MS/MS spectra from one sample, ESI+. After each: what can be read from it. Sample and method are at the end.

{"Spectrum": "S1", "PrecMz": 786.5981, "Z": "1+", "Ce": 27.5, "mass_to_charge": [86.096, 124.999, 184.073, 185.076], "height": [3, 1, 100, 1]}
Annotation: The ion is C44H85NO8P+. Retention time: 24.7 min.

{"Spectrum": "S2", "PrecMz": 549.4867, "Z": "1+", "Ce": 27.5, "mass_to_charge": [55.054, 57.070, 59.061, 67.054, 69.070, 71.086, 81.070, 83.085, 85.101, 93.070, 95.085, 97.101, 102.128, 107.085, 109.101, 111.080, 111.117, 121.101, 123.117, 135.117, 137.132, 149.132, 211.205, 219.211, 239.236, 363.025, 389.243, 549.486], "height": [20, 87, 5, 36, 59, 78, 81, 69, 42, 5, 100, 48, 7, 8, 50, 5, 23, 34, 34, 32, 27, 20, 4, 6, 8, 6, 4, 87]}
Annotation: The ion is C35H65O4+. Retention time: 24.7 min.

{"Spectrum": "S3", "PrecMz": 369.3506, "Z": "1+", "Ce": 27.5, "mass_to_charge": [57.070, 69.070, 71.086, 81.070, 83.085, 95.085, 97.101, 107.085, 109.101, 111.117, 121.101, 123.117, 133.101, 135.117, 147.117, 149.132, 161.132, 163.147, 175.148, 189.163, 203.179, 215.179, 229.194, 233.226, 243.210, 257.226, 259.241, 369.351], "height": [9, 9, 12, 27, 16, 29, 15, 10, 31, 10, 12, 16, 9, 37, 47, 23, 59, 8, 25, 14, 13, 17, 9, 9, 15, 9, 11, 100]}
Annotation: Assigned ions: 161.132 C12H17+, 147.117 C11H15+. The ion is C27H45+. Retention time: 24.7 min.

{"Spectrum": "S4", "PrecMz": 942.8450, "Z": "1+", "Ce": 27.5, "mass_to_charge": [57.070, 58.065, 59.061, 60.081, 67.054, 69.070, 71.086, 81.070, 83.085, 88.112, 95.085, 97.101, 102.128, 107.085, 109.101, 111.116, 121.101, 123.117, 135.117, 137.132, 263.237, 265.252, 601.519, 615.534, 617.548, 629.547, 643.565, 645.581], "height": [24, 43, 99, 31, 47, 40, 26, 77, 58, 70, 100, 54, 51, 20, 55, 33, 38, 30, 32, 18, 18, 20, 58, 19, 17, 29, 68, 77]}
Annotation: Assigned ions: 95.085 C7H11+, 81.070 C6H9+. The ion is C60H112NO6+. Retention time: 24.7 min.

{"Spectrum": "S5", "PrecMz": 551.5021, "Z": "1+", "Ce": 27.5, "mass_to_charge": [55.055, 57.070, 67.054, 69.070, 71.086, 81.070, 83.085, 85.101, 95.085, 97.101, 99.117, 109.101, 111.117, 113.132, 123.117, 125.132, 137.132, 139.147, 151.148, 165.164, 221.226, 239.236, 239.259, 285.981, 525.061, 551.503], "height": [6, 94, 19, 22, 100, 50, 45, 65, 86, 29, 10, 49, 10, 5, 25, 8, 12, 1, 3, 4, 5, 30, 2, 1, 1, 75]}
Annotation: Peaks explained: 71.086 C5H11+, 57.070 C4H9+. The ion is C35H67O4+. Retention time: 24.7 min.

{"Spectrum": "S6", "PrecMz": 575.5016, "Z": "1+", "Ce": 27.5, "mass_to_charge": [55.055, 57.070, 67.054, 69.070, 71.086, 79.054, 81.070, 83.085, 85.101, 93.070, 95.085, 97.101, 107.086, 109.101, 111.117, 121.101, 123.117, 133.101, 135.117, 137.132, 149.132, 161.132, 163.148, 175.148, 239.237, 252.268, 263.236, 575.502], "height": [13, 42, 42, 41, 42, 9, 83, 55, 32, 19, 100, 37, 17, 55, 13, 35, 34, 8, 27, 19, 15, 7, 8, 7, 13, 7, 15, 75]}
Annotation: Main product ions: 109.101 C8H13+, 95.085 C7H11+, 83.085 C6H11+, 81.070 C6H9+. The ion is C37H67O4+. Retention time: 24.7 min.

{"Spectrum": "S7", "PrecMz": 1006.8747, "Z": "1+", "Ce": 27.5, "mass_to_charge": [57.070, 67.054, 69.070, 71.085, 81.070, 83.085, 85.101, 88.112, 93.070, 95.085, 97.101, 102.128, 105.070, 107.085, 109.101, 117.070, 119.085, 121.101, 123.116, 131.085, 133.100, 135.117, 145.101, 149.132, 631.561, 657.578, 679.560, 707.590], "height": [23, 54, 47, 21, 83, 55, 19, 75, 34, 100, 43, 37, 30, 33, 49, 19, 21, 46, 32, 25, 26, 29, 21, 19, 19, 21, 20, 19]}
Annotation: Assigned ions: 95.085 C7H11+, 81.070 C6H9+. The ion is C65H116NO6+. Likely class: Glycerolipids. Retention time: 24.7 min.

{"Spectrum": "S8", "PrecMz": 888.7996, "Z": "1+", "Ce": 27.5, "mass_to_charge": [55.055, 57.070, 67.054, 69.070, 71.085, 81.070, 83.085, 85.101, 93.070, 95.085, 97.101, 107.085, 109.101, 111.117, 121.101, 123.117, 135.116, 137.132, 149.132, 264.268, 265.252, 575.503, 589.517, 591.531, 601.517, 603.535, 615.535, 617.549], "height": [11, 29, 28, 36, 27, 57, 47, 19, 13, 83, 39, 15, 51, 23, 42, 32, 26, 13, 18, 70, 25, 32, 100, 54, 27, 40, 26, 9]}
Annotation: Main product ions: 589.517 C38H69O4+, 264.268 C18H34N+, 109.101 C8H13+, 95.085 C7H11+, 83.085 C6H11+, 81.070 C6H9+. The ion is C56H106NO6+. Retention time: 24.7 min.

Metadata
MS platform: Thermo Q Exactive Orbitrap
Study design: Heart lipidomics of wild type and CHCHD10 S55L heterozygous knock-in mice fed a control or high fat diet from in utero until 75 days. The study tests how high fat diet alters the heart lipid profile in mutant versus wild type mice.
Run details: method: positive mode; run type: pooled QC; sample source: Heart; chromatography: Reversed phase; Imtakt Cadenza CD-C18 (150 x 2.1mm, 3um); material: Heart
Title: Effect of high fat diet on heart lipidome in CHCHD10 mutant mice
